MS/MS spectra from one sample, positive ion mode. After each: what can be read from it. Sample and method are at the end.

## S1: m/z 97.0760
strong (>30%): 97.0760 [C5H9N2+ precursor]
medium (5-30%): 56.0498 [C3H6N+ loss of C2H3N] 70.0652 [C4H8N+ loss of HCN]
weak (<5%): 54.0341 [C3H4N+ loss of C2H5N] 57.0576 68.0496 [C4H6N+ loss of CH3N] 69.0448 [C3H5N2+ loss of C2H4] 80.0495 [C5H6N+ loss of NH3] 82.0526
Result: The ion is C5H9N2+. Estimated probability 1.00. Elutes at 232 s.

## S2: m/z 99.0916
strong (>30%): 56.0498 [C3H6N+ loss of C2H5N] 58.0290 58.0654 [C3H8N+ loss of C2H3N] 81.0447 82.0651 [C5H8N+ loss of NH3] 99.0917 [C5H11N2+ precursor]
medium (5-30%): 54.0342 [C3H4N+ loss of C2H7N] 55.0546 [C4H7+ loss of CH4N2] 57.0450 [C2H5N2+ loss of C3H6] 70.0652 [C4H8N+ loss of CH3N] 71.0605 [C3H7N2+ loss of C2H4] 72.0444 82.0286
weak (<5%): 72.0809 80.0496
Result: The ion is C5H11N2+. Estimated probability 0.99. Elutes at 228 s.

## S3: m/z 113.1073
strong (>30%): 83.0603 [C4H7N2+ loss of C2H6] 113.1073 [C6H13N2+ precursor]
medium (5-30%): 54.0342 [C3H4N+ loss of C3H9N] 62.9293 69.0336 70.0288 70.0652 [C4H8N+ loss of C2H5N] 103.9555
weak (<5%): 56.0498 [C3H6N+ loss of C3H7N] 58.0654 [C3H8N+ loss of C3H5N] 60.0446 69.0448 [C3H5N2+ loss of C3H8] 84.0808 [C5H10N+ loss of CH3N] 93.0041 95.0603 96.0081 96.0808 [C6H10N+ loss of NH3] 102.0093
Result: Ion C6H13N2+, likely [M+H]+ of C6H12N2; structure open. Estimated probability 0.95. Elutes at 237 s.
Chance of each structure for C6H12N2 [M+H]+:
0.15 1,4-Diazabicyclo[2.2.2]octane, C1CN2CCN1CC2
0.04 5,6-dimethyl-1,2,3,6-tetrahydropyrazine, CC1=NCCNC1C
0.81 none of these

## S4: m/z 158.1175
strong (>30%): 56.0498 [C3H6N+] 86.0964 [C5H12N+ loss of C3H4O2] 112.1121 [C7H14N+ loss of CH2O2] 158.1174 [C8H16NO2+ precursor]
medium (5-30%): 69.0700 [C5H9+ loss of C3H7NO2] 70.0652 [C4H8N+ loss of C4H8O2] 84.0443 [C4H6NO+ loss of C4H10O] 84.0808 [C5H10N+ loss of C3H6O2] 87.0553 102.0550 [C4H8NO2+ loss of C4H8] 102.0913 [C5H12NO+ loss of C3H4O] 112.0758 [C6H10NO+ loss of C2H6O] 130.1229 [C7H16NO+ loss of CO] 140.0707
weak (<5%): 55.0546 57.0702 98.0599 [C5H8NO+ loss of C3H8O] 100.0755 [C5H10NO+ loss of C3H6O]
Result: Ion C8H16NO2+, likely [M+H]+ of C8H15NO2; structure open. Likely class: Carboxylic acids and derivatives. Estimated probability 0.88. Elutes at 220 s.
Chance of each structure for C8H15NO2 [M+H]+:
0.13 2-(ethenylamino)-4-methylpentanoic acid, C=CNC(CC(C)C)C(=O)O
0.04 2-methyl-4-(2-methylpropyl)-1,3-oxazolidin-5-one, CC(C)CC1NC(C)OC1=O
0.83 none of these

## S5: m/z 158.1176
strong (>30%): 56.0498 [C3H6N+] 86.0964 [C5H12N+ loss of C3H4O2] 112.1121 [C7H14N+ loss of CH2O2]
medium (5-30%): 69.0700 [C5H9+ loss of C3H7NO2] 70.0652 [C4H8N+ loss of C4H8O2] 87.0553 100.0757 [C5H10NO+ loss of C3H6O] 102.0550 [C4H8NO2+ loss of C4H8] 102.0914 [C5H12NO+ loss of C3H4O] 112.0756 [C6H10NO+ loss of C2H6O] 130.1226 [C7H16NO+ loss of CO] 158.1173 [C8H16NO2+ precursor]
weak (<5%): 57.0702 58.0654 59.0606 84.0444 84.0807 [C5H10N+ loss of C3H6O2] 98.0601
Result: Ion C8H16NO2+, likely [M+H]+ of C8H15NO2; structure open. Likely class: Carboxylic acids and derivatives. Estimated probability 0.88. Elutes at 242 s.
Chance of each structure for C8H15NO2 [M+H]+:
0.13 2-(ethenylamino)-4-methylpentanoic acid, C=CNC(CC(C)C)C(=O)O
0.04 2-methyl-4-(2-methylpropyl)-1,3-oxazolidin-5-one, CC(C)CC1NC(C)OC1=O
0.83 none of these

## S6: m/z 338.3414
strong (>30%): 55.0545 [C4H7+] 57.0702 [C4H9+] 69.0700 [C5H9+] 83.0855 [C6H11+] 338.3415 [C22H44NO+ precursor]
medium (5-30%): 67.0543 [C5H7+] 71.0856 [C5H11+] 81.0699 [C6H9+] 93.0699 [C7H9+] 95.0855 [C7H11+] 97.1011 [C7H13+] 109.1012 [C8H13+] 111.1167 [C8H15+] 114.0914 [C6H12NO+] 121.1010 [C9H13+] 135.1167 [C10H15+] 303.3044 [C22H39+ loss of H2O + NH3] 321.3148 [C22H41O+ loss of NH3]
Result: Lipid FA 22:1 amide (C22H43NO, [M+H]+), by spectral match. The chain is known only by its carbons and double bonds. Elutes at 222 s.

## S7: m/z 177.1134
strong (>30%): 95.0602 [C5H7N2+ loss of C4H6N2] 136.0867 [C7H10N3+ loss of C2H3N] 177.1141 [C9H13N4+ precursor]
medium (5-30%): 54.0342 [C3H4N+] 68.0496 [C4H6N+] 81.0446 [C4H5N2+ loss of C5H8N2] 91.0543 [C7H7+ loss of C2H6N4] 108.0556 [C5H6N3+ loss of C4H7N] 109.0761 [C6H9N2+ loss of C3H4N2] 121.1013 122.0710 [C6H8N3+ loss of C3H5N] 134.0714 [C7H8N3+ loss of C2H5N] 135.0663 [C6H7N4+ loss of C3H6] 135.0915 [C8H11N2+ loss of CH2N2] 136.0488 137.0945 [C7H11N3+•] 150.0659 160.0871 [C9H10N3+ loss of NH3]
Result: The ion is C9H13N4+. Estimated probability 1.00. Elutes at 223 s.

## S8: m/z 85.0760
strong (>30%): 85.0760 [C4H9N2+ precursor]
medium (5-30%): 58.0654 [C3H8N+ loss of HCN] 68.0496 [C4H6N+ loss of NH3]
weak (<5%): 56.0498 [C3H6N+ loss of CH3N] 57.0451 [C2H5N2+ loss of C2H4] 57.0531 58.0290
Result: The ion is C4H9N2+. Possibly formed in the source. Estimated probability 0.98. Elutes at 225 s.

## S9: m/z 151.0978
strong (>30%): 110.0713 [C5H8N3+ loss of C2H3N] 111.0791 151.0978 [C7H11N4+ precursor]
medium (5-30%): 56.0497 [C3H6N+ loss of C4H5N3] 58.0654 [C3H8N+ loss of C4H3N3] 68.0496 [C4H6N+ loss of C3H5N3] 69.0448 [C3H5N2+ loss of C4H6N2] 82.0650 [C5H8N+ loss of C2H3N3] 83.0605 [C4H7N2+ loss of C3H4N2] 87.0040 93.0448 [C5H5N2+ loss of C2H6N2] 108.0557 [C5H6N3+ loss of C2H5N] 109.0760 [C6H9N2+ loss of CH2N2] 110.0201 110.0348 113.9637 124.0869 [C6H10N3+ loss of HCN] 134.0712 [C7H8N3+ loss of NH3]
Result: The ion is C7H11N4+. Estimated probability 0.99. Elutes at 234 s.

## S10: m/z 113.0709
strong (>30%): 62.9293 83.0603 [C4H7N2+ loss of CH2O] 103.9556 113.0709 [C5H9N2O+ precursor]
medium (5-30%): 54.0342 [C3H4N+ loss of C2H5NO] 56.0498 [C3H6N+ loss of C2H3NO] 58.0654 [C3H8N+ loss of C2HNO] 60.0446 [C2H6NO+ loss of C3H3N] 69.0336 [C4H5O+ loss of CH4N2] 69.0448 [C3H5N2+ loss of C2H4O] 70.0288 [C3H4NO+ loss of C2H5N] 70.0652 [C4H8N+ loss of HNCO] 84.0807 93.0040 95.0604 [C5H7N2+ loss of H2O] 96.0078 96.0808 102.0094
Result: The ion is C5H9N2O+. Estimated probability 1.00. Elutes at 225 s.
Chance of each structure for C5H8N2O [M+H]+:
0.12 2H-pyrimidin-1-ylmethanol, OCN1C=CC=NC1
0.88 none of these

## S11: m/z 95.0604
strong (>30%): 95.0603 [C5H7N2+ precursor]
medium (5-30%): 54.0342 [C3H4N+ loss of C2H3N] 68.0496 [C4H6N+ loss of HCN]
weak (<5%): 66.0340 [C4H4N+ loss of CH3N] 67.0292 [C3H3N2+ loss of C2H4] 67.0543 78.0337 [C5H4N+ loss of NH3]
Result: The ion is C5H7N2+. Likely class: Organonitrogen compounds. Estimated probability 1.00. Elutes at 234 s.

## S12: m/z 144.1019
strong (>30%): 70.0652 [C4H8N+ loss of C3H6O2] 86.0964 [C5H12N+ loss of C2H2O2] 98.0601 [C5H8NO+ loss of C2H6O] 98.0964 [C6H12N+ loss of CH2O2] 121.9662
medium (5-30%): 55.0546 [C4H7+ loss of C3H7NO2] 62.9293 72.0808 [C4H10N+ loss of C3H4O2] 81.0701 [C6H9+ loss of CH5NO2] 84.0443 [C4H6NO+ loss of C3H8O] 103.9556 144.1022 [C7H14NO2+ precursor]
weak (<5%): 56.0499 59.0606 69.0702 74.0600 84.0810 [C5H10N+ loss of C2H4O2]
Result: The ion is C7H14NO2+. Estimated probability 1.00. Elutes at 241 s.

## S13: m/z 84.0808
strong (>30%): 56.0498 [C3H6N+ loss of C2H4] 84.0808 [C5H10N+ precursor]
medium (5-30%): 57.0531
weak (<5%): 55.0546 [C4H7+ loss of CH3N] 67.0544 [C5H7+ loss of NH3]
Result: The ion is C5H10N+. Possibly formed in the source. Estimated probability 1.00. Elutes at 235 s.

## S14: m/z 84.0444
strong (>30%): 56.0498 [C3H6N+ loss of CO] 57.0531 84.0444 [C4H6NO+ precursor]
weak (<5%): 55.0546 67.0544
Result: The ion is C4H6NO+. Possibly formed in the source. Estimated probability 0.91. Elutes at 227 s.

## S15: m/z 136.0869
strong (>30%): 136.0867 [C7H10N3+ precursor]
medium (5-30%): 54.0341 [C3H4N+ loss of C4H6N2] 68.0496 [C4H6N+ loss of C3H4N2] 91.0542 95.0604 [C5H7N2+ loss of C2H3N] 96.0682 108.0807 109.0106 109.0761 [C6H9N2+ loss of HCN] 118.0653 119.0354 119.0604 [C7H7N2+ loss of NH3]
weak (<5%): 93.0448 [C5H5N2+ loss of C2H5N] 94.0401 [C4H4N3+ loss of C3H6] 94.0652 [C6H8N+ loss of CH2N2] 107.0728 119.0492 121.0886
Result: The ion is C7H10N3+. Estimated probability 1.00. Elutes at 232 s.

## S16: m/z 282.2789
strong (>30%): 282.2790 [C18H36NO+ precursor]
medium (5-30%): 55.0545 [C4H7+] 57.0702 [C4H9+] 67.0544 [C5H7+] 69.0700 [C5H9+] 81.0699 [C6H9+] 83.0855 [C6H11+] 84.0808 [C5H10N+] 97.1012 [C7H13+] 109.1012 [C8H13+] 126.1277 [C8H16N+] 156.1747 [C10H22N+]
weak (<5%): 70.0653 [C4H8N+] 71.0856 [C5H11+] 95.0855 [C7H11+] 100.0757 [C5H10NO+] 247.2419 [C18H31+ loss of H2O + NH3] 265.2527 [C18H33O+ loss of NH3]
Result: The ion is C18H36NO+. Possibly formed in the source. Estimated probability 1.00. Elutes at 213 s.

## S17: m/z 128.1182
strong (>30%): 70.0652 [C4H8N+ loss of C2H6N2] 82.0651 [C5H8N+ loss of CH6N2] 111.0917 [C6H11N2+ loss of NH3]
medium (5-30%): 55.0546 [C4H7+ loss of C2H7N3] 57.0450 [C2H5N2+ loss of C4H9N] 85.0761 [C4H9N2+ loss of C2H5N] 86.0601 100.0758 128.1182 [C6H14N3+ precursor]
weak (<5%): 58.0653 59.0607 [C2H7N2+ loss of C4H7N]
Result: Ion C6H14N3+, likely [M+H]+ of C6H13N3; structure open. Estimated probability 0.90. Elutes at 230 s.
Chance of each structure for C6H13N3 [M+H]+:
0.23 2-(2-methyl-4,5-dihydroimidazol-1-yl)ethanamine, CC1=NCCN1CCN
0.06 (2-methyl-1,4,5,6-tetrahydropyrimidin-6-yl)methanamine, CC1=NCCC(CN)N1
0.04 2,6-dimethyl-1,4,5,6-tetrahydropyrimidin-4-amine, CC1=NC(N)CC(C)N1
0.67 none of these

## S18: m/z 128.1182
strong (>30%): 70.0652 [C4H8N+ loss of C2H6N2] 82.0652 [C5H8N+ loss of CH6N2] 111.0917 [C6H11N2+ loss of NH3]
medium (5-30%): 55.0546 [C4H7+ loss of C2H7N3] 57.0451 [C2H5N2+ loss of C4H9N] 58.0654 [C3H8N+ loss of C3H6N2] 59.0606 [C2H7N2+ loss of C4H7N] 85.0760 [C4H9N2+ loss of C2H5N] 86.0602 100.0758 128.1183 [C6H14N3+ precursor]
weak (<5%): 72.0809 83.0602 84.0809 93.0576
Result: Ion C6H14N3+, likely [M+H]+ of C6H13N3; structure open. Estimated probability 0.88. Elutes at 219 s.
Chance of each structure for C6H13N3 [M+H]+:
0.23 2-(2-methyl-4,5-dihydroimidazol-1-yl)ethanamine, CC1=NCCN1CCN
0.06 (2-methyl-1,4,5,6-tetrahydropyrimidin-6-yl)methanamine, CC1=NCCC(CN)N1
0.04 2,6-dimethyl-1,4,5,6-tetrahydropyrimidin-4-amine, CC1=NC(N)CC(C)N1
0.67 none of these

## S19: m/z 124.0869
strong (>30%): 124.0869 [C6H10N3+ precursor]
medium (5-30%): 83.0604 [C4H7N2+ loss of C2H3N] 96.0444
weak (<5%): 54.0342 [C3H4N+ loss of C3H6N2] 56.0498 [C3H6N+ loss of C3H4N2] 80.0495 [C5H6N+ loss of CH4N2] 81.0447 [C4H5N2+ loss of C2H5N] 97.0756 [C5H9N2+ loss of HCN] 107.0604 [C6H7N2+ loss of NH3]
Result: The ion is C6H10N3+. Estimated probability 1.00. Elutes at 213 s.

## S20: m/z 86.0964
strong (>30%): 86.0964 [C5H12N+ precursor]
medium (5-30%): 69.0700 [C5H9+ loss of NH3]
weak (<5%): 53.0026 56.0498 [C3H6N+ loss of C2H6] 57.0576 58.0654 [C3H8N+ loss of C2H4] 68.0497 69.0336 71.0730
Result: Ion C5H12N+, likely [M+H]+ of C5H11N; structure open. Estimated probability 0.80. Elutes at 224 s.
Chance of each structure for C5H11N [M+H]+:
0.10 pentan-2-imine, CCCC(C)=N
0.10 Piperidine, C1CCNCC1
0.80 none of these

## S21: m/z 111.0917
strong (>30%): 111.0916 [C6H11N2+ precursor]
medium (5-30%): 69.0448 [C3H5N2+ loss of C3H6] 70.0652 [C4H8N+ loss of C2H3N]
weak (<5%): 56.0498 [C3H6N+ loss of C3H5N] 68.0496 [C4H6N+ loss of C2H5N] 71.0731 78.9989 83.0603 [C4H7N2+ loss of C2H4] 84.0809 [C5H10N+ loss of HCN] 88.0041 94.0651 [C6H8N+ loss of NH3] 96.0682
Result: The ion is C6H11N2+. Estimated probability 1.00. Elutes at 237 s.

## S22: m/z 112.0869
strong (>30%): 112.0870 [C5H10N3+ precursor]
medium (5-30%): 70.0652 [C4H8N+ loss of CH2N2] 71.0604 [C3H7N2+ loss of C2H3N] 85.0760 [C4H9N2+ loss of HCN] 95.0240 95.0604 [C5H7N2+ loss of NH3]
weak (<5%): 54.0342 [C3H4N+ loss of C2H6N2] 56.0499 [C3H6N+ loss of C2H4N2] 57.0451 [C2H5N2+ loss of C3H5N] 58.0655 [C3H8N+ loss of C2H2N2] 68.0496 [C4H6N+ loss of CH4N2] 69.0448 [C3H5N2+ loss of C2H5N] 71.0685 84.0557 [C3H6N3+ loss of C2H4] 84.0807 89.0019 96.0446 97.0635
Result: The ion is C5H10N3+. Estimated probability 1.00. Elutes at 226 s.

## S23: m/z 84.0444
strong (>30%): 56.0498 [C3H6N+ loss of CO] 57.0531 84.0444 [C4H6NO+ precursor]
medium (5-30%): 57.0470
weak (<5%): 55.0545 67.0544
Result: The ion is C4H6NO+. Possibly formed in the source. Estimated probability 0.94. Elutes at 240 s.

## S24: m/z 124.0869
strong (>30%): 124.0869 [C6H10N3+ precursor]
medium (5-30%): 83.0604 [C4H7N2+ loss of C2H3N] 107.0603 [C6H7N2+ loss of NH3]
weak (<5%): 54.0343 [C3H4N+ loss of C3H6N2] 56.0498 [C3H6N+ loss of C3H4N2] 80.0496 [C5H6N+ loss of CH4N2] 81.0447 [C4H5N2+ loss of C2H5N] 96.0443 97.0395 97.0762 [C5H9N2+ loss of HCN]
Result: The ion is C6H10N3+. Estimated probability 1.00. Elutes at 224 s.

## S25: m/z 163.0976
strong (>30%): 54.0342 [C3H4N+] 81.0448 [C4H5N2+ loss of C4H6N2] 82.0526 122.0713 [C6H8N3+ loss of C2H3N] 123.0791 [C6H9N3+•] 163.0978 [C8H11N4+ precursor]
medium (5-30%): 68.0496 [C4H6N+ loss of C4H5N3] 95.0604 [C5H7N2+ loss of C3H4N2] 97.0760 [C5H9N2+ loss of C3H2N2] 120.0555 [C6H6N3+ loss of C2H5N] 121.0761 [C7H9N2+ loss of CH2N2] 136.0870 [C7H10N3+ loss of HCN] 140.0818 146.0711 [C8H8N3+ loss of NH3]
weak (<5%): 83.0603 [C4H7N2+ loss of C4H4N2] 105.0335 105.0697 139.9881
Result: The ion is C8H11N4+. Estimated probability 1.00. Elutes at 234 s.

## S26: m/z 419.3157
strong (>30%): 71.0856 [C5H11+] 85.1012 [C6H13+] 149.0234 [C8H5O3+]
medium (5-30%): 57.0702 [C4H9+] 153.0547 [C8H9O3+]
Result: Formula only (level 4): C26H42O4, [M+H]+. Elutes at 235 s.

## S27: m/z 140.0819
strong (>30%): 98.0713 [C4H8N3+ loss of C2H2O] 122.0712 [C6H8N3+ loss of H2O] 140.0817 [C6H10N3O+ precursor]
medium (5-30%): 56.0498 [C3H6N+ loss of C3H4N2O] 57.0450 [C2H5N2+ loss of C4H5NO] 58.0291 [C2H4NO+ loss of C4H6N2] 70.0653 [C4H8N+ loss of C2H2N2O] 95.0604 [C5H7N2+ loss of CH3NO] 99.0553 [C4H7N2O+ loss of C2H3N]
weak (<5%): 68.0496 71.0603 74.0965 81.0449 [C4H5N2+ loss of C2H5NO] 82.0650 97.0757 99.0916 112.0869 123.0550
Result: The ion is C6H10N3O+. Estimated probability 0.99. Elutes at 235 s.

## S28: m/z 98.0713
strong (>30%): 98.0712 [C4H8N3+ precursor]
medium (5-30%): 56.0498 [C3H6N+ loss of CH2N2] 57.0450 [C2H5N2+ loss of C2H3N] 70.0652 81.0448 [C4H5N2+ loss of NH3]
weak (<5%): 54.0342 [C3H4N+ loss of CH4N2] 55.0546 57.0531 68.0494 69.0573 70.0290 71.0605 [C3H7N2+ loss of HCN] 71.0685 80.0496 81.0699
Result: The ion is C4H8N3+. Estimated probability 1.00. Elutes at 234 s.

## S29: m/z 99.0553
strong (>30%): 99.0553 [C4H7N2O+ precursor]
medium (5-30%): 56.0498 [C3H6N+ loss of HNCO] 57.0450 [C2H5N2+ loss of C2H2O] 58.0290 [C2H4NO+ loss of C2H3N] 58.0654 72.0444 [C3H6NO+ loss of HCN] 81.0447 [C4H5N2+ loss of H2O] 82.0651
weak (<5%): 54.0342 [C3H4N+ loss of CH3NO] 69.0448 [C3H5N2+ loss of CH2O] 70.0652 71.0604 [C3H7N2+ loss of CO] 82.0288 [C4H4NO+ loss of NH3]
Result: The ion is C4H7N2O+. Estimated probability 1.00. Elutes at 232 s.

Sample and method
Acquired on: Q Exactive
Run type: blank
Method: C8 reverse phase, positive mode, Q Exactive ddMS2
Data set: Mice GIMap Small-Intestine Positive
